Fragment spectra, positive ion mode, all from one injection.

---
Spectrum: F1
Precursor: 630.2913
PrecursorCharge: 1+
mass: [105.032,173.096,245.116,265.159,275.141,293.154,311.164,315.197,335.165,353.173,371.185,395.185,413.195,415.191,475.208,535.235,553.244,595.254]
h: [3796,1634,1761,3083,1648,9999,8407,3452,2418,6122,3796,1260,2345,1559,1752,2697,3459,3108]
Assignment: Fragment formulas: 311.164 C20H23O3+, 293.154 C20H21O2+. The ion is C33H44NO11+. Confidence 1.00. RT = 3.3 min

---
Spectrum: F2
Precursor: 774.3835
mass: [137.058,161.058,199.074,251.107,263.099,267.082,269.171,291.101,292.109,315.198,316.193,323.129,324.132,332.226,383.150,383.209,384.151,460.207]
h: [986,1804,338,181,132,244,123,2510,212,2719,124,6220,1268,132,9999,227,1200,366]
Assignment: Unassigned. RT = 3.0 min

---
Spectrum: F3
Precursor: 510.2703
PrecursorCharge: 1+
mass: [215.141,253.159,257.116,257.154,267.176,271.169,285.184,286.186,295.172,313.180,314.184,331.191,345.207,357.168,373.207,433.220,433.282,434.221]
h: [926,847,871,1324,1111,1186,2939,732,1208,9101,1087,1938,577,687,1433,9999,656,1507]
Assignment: Fragments: 433.220 C24H33O7+, 331.191 C20H27O4+, 313.180 C20H25O3+, 285.184 C19H25O2+. C26H40NO9+; most likely C26H36O9 as [M+NH4]+. No structure assigned. Confidence 0.91. RT = 2.7 min

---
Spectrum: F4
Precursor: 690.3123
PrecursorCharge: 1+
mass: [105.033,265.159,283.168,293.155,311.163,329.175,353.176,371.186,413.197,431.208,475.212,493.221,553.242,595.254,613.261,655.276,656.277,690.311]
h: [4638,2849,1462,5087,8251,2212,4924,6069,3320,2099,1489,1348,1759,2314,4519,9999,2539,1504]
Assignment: Assigned ions: 655.276 C35H43O12+, 613.261 C33H41O11+, 413.197 C24H29O6+, 371.186 C22H27O5+, 311.163 C20H23O3+, 105.033 C7H5O+. The ion is C35H48NO13+. Confidence 1.00. RT = 3.2 min

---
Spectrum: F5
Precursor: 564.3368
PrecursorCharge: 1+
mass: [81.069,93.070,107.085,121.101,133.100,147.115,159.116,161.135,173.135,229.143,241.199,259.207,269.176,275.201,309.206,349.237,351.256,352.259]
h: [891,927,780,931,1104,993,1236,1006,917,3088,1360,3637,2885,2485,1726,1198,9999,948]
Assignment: The ion is C27H50NO11+. Confidence 0.99. RT = 2.7 min

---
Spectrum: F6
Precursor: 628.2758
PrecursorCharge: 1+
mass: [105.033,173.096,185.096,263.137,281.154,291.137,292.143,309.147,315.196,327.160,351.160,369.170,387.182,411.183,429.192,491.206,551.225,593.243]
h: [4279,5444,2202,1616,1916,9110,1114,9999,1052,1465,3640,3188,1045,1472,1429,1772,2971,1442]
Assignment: Peaks explained: 309.147 C20H21O3+, 291.137 C20H19O2+, 173.096 C12H13O+. C33H42NO11+; most likely C33H38O11 as [M+NH4]+. No structure assigned. Confidence 0.98. RT = 3.2 min

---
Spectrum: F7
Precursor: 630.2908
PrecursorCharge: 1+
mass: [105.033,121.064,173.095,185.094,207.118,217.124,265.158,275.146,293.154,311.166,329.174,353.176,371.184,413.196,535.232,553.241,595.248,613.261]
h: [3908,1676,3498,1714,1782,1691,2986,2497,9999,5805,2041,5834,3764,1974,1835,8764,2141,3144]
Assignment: Peaks explained: 553.241 C31H37O9+, 371.184 C22H27O5+, 353.176 C22H25O4+, 293.154 C20H21O2+, 173.095 C12H13O+, 105.033 C7H5O+. The ion is C33H44NO11+. Confidence 1.00. RT = 2.9 min

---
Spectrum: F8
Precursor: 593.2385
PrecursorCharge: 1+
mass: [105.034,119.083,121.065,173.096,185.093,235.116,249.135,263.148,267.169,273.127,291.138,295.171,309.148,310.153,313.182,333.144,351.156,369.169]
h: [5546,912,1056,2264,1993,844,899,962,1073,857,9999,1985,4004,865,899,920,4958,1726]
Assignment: Fragment formulas: 309.148 C20H21O3+, 291.138 C20H19O2+, 105.034 C7H5O+. The ion is C33H37O10+. Confidence 0.97. RT = 3.3 min

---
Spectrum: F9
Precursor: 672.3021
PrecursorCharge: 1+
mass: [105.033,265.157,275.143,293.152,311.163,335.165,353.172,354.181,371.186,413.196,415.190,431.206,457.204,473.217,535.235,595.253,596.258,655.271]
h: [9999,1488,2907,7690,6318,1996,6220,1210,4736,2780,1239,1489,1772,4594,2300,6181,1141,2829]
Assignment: Main product ions: 353.172 C22H25O4+, 311.163 C20H23O3+, 293.152 C20H21O2+, 105.033 C7H5O+. The ion is C35H46NO12+. Confidence 1.00. RT = 3.4 min

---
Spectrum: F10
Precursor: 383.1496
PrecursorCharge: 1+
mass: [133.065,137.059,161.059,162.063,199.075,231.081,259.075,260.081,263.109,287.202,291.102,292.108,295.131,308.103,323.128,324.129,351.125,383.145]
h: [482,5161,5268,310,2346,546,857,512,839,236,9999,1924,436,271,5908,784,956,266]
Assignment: Main product ions: 323.128 C20H19O4+, 291.102 C19H15O3+, 161.059 C10H9O2+. The ion is C22H23O6+. Confidence 0.99. RT = 2.6 min

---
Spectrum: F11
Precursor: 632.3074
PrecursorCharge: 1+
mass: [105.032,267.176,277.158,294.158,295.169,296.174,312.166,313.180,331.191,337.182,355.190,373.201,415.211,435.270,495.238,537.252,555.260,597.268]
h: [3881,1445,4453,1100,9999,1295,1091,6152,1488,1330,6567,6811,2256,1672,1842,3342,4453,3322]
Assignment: Peaks explained: 373.201 C22H29O5+, 355.190 C22H27O4+, 313.180 C20H25O3+, 295.169 C20H23O2+. C33H46NO11+; most likely C33H42O11 as [M+NH4]+. No structure assigned. Class: Prenol lipids. Confidence 0.96. RT = 2.9 min

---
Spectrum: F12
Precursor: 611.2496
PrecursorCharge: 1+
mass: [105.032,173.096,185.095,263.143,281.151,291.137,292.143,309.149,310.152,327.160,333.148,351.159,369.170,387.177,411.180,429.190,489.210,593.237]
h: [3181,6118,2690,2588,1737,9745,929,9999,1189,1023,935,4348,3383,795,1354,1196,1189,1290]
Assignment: Main product ions: 309.149 C20H21O3+, 291.137 C20H19O2+, 173.096 C12H13O+. C33H39O11+; most likely C33H38O11 as [M+H]+. No structure assigned. Confidence 0.97. RT = 3.3 min

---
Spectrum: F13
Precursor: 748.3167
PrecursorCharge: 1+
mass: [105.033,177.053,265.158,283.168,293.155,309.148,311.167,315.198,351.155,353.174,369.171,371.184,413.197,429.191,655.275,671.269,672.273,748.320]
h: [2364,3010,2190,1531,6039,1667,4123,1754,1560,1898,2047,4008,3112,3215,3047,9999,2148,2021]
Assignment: Fragments: 671.269 C35H43O13+, 655.275 C35H43O12+, 429.191 C24H29O7+, 371.184 C22H27O5+. The ion is C37H50NO15+. Confidence 1.00. RT = 3.3 min

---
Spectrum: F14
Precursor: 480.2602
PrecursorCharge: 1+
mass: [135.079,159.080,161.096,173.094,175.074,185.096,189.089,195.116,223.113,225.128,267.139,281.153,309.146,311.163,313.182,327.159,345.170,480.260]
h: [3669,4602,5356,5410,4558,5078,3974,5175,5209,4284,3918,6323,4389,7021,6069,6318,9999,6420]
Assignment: Assigned ions: 345.170 C20H25O5+, 225.128 C16H17O+, 195.116 C15H15+, 185.096 C13H13O+, 161.096 C11H13O+, 159.080 C11H11O+. The ion is C25H38NO8+. Confidence 0.96. RT = 2.6 min

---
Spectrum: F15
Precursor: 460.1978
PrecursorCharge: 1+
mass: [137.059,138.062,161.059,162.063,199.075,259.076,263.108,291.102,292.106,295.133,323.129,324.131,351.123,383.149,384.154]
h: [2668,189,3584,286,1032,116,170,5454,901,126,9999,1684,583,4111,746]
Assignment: Fragment formulas: 383.149 C22H23O6+, 199.075 C13H11O2+, 161.059 C10H9O2+, 137.059 C8H9O2+. The ion is C24H30NO8+. Confidence 1.00. RT = 2.8 min

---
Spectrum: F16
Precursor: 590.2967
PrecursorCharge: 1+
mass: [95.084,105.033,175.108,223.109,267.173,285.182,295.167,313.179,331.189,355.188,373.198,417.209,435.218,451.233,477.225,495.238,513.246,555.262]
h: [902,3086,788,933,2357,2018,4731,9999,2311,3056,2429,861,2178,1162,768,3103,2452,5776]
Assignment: Fragments: 513.246 C29H37O8+, 495.238 C29H35O7+, 355.188 C22H27O4+, 313.179 C20H25O3+, 267.173 C19H23O+, 105.033 C7H5O+. C31H44NO10+; most likely C31H40O10 as [M+NH4]+. No structure assigned. Confidence 0.94. RT = 2.6 min

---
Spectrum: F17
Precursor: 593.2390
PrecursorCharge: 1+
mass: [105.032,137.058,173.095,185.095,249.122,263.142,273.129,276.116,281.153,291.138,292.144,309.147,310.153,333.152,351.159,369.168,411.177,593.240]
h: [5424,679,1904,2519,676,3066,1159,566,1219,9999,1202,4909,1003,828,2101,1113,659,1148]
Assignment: Fragment formulas: 309.147 C20H21O3+, 291.138 C20H19O2+, 263.142 C19H19O+, 105.032 C7H5O+. The ion is C33H37O10+. Confidence 0.97. RT = 2.8 min

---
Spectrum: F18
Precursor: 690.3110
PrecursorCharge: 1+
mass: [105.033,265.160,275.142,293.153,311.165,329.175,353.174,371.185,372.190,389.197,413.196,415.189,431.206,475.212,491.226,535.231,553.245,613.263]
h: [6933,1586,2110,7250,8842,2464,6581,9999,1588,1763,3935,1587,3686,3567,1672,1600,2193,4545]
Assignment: Fragments: 371.185 C22H27O5+, 311.165 C20H23O3+, 293.153 C20H21O2+, 105.033 C7H5O+. The ion is C35H48NO13+. Confidence 1.00. RT = 2.6 min

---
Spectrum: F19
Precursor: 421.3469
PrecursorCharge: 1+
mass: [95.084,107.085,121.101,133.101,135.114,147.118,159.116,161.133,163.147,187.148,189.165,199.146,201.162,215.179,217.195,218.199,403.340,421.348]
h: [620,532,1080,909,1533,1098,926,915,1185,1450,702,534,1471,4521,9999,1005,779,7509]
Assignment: Fragments: 217.195 C16H25+, 215.179 C16H23+, 201.162 C15H21+, 187.148 C14H19+, 163.147 C12H19+, 159.116 C12H15+. The ion is C30H45O+. Confidence 1.00. RT = 3.4 min

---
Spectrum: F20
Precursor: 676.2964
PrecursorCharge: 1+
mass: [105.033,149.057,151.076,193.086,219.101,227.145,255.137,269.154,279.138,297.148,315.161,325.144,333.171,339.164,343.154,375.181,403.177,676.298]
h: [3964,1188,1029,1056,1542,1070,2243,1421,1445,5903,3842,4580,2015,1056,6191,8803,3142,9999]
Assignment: Main product ions: 375.181 C21H27O6+, 343.154 C20H23O5+. The ion is C34H46NO13+. Confidence 0.99. RT = 2.8 min

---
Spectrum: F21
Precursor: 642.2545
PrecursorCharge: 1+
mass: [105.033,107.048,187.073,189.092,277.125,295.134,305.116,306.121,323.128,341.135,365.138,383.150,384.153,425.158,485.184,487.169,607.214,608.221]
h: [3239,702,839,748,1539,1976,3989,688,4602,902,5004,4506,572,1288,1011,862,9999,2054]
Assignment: Fragment formulas: 607.214 C33H35O11+, 425.158 C24H25O7+, 365.138 C22H21O5+, 323.128 C20H19O4+, 305.116 C20H17O3+, 105.033 C7H5O+. The ion is C33H40NO12+. Confidence 0.98. RT = 3.4 min

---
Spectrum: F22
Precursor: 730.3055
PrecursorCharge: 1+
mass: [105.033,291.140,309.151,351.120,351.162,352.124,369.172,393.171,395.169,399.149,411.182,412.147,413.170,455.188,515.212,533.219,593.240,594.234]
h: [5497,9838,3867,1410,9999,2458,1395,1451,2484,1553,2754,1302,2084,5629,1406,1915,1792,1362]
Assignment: Fragments: 455.188 C22H31O10+, 105.033 C7H5O+. The ion is C37H48NO14+. Confidence 1.00. RT = 3.3 min

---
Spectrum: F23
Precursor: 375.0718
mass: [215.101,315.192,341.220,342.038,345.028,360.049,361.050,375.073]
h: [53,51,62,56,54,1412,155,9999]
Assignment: Unknown. RT = 2.7 min

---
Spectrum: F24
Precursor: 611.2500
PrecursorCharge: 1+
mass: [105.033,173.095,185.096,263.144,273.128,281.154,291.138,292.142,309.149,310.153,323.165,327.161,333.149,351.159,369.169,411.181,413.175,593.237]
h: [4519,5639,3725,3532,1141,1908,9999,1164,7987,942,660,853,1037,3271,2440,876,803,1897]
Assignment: Main product ions: 291.138 C20H19O2+, 173.095 C12H13O+. C33H39O11+; most likely C33H38O11 as [M+H]+. No structure assigned. Confidence 0.98. RT = 2.8 min

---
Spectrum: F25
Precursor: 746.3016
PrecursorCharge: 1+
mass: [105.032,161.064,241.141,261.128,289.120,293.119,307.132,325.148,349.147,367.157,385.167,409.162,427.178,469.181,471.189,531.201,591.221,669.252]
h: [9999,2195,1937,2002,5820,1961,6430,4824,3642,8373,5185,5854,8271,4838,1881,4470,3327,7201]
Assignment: Assigned ions: 669.252 C35H41O13+, 427.178 C17H31O12+, 409.162 C24H25O6+, 307.132 C20H19O3+, 289.120 C20H17O2+, 105.032 C7H5O+. The ion is C37H48NO15+. Confidence 0.97. RT = 2.7 min

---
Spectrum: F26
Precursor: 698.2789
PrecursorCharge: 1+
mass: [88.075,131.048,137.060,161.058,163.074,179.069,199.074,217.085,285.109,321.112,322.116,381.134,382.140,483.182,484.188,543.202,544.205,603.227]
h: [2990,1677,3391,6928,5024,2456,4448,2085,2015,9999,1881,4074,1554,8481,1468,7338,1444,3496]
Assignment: The ion is C34H45NNaO13+. This ion alone may not settle the call. Confidence 0.94. RT = 2.9 min

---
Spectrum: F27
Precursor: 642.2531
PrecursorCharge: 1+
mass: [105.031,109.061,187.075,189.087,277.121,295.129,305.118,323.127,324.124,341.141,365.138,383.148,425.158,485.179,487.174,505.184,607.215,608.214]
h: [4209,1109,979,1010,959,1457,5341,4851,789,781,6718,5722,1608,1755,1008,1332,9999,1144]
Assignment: Main product ions: 607.215 C33H35O11+, 485.179 C26H29O9+, 425.158 C24H25O7+, 383.148 C22H23O6+, 365.138 C22H21O5+, 323.127 C20H19O4+. The ion is C33H40NO12+. Confidence 0.98. RT = 2.6 min

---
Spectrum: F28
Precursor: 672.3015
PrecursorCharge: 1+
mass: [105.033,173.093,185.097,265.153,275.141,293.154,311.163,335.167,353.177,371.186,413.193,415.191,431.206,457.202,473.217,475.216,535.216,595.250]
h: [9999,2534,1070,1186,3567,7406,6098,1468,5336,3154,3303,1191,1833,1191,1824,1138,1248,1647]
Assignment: Assigned ions: 293.154 C20H21O2+, 105.033 C7H5O+. The ion is C35H46NO12+. Confidence 1.00. RT = 3.0 min

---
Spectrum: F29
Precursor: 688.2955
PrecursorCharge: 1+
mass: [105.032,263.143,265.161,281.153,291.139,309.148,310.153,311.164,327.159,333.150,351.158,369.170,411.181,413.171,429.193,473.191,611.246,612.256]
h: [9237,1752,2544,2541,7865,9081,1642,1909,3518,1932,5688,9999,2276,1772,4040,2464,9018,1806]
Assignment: The ion is C35H46NO13+. Confidence 1.00. RT = 2.8 min

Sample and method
Organism: Euphorbia segetalis
Acquired on: Maxis II q-TOF
Preparation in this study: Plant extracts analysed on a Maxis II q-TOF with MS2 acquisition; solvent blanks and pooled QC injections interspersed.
Data set: Various plant parts
Accession: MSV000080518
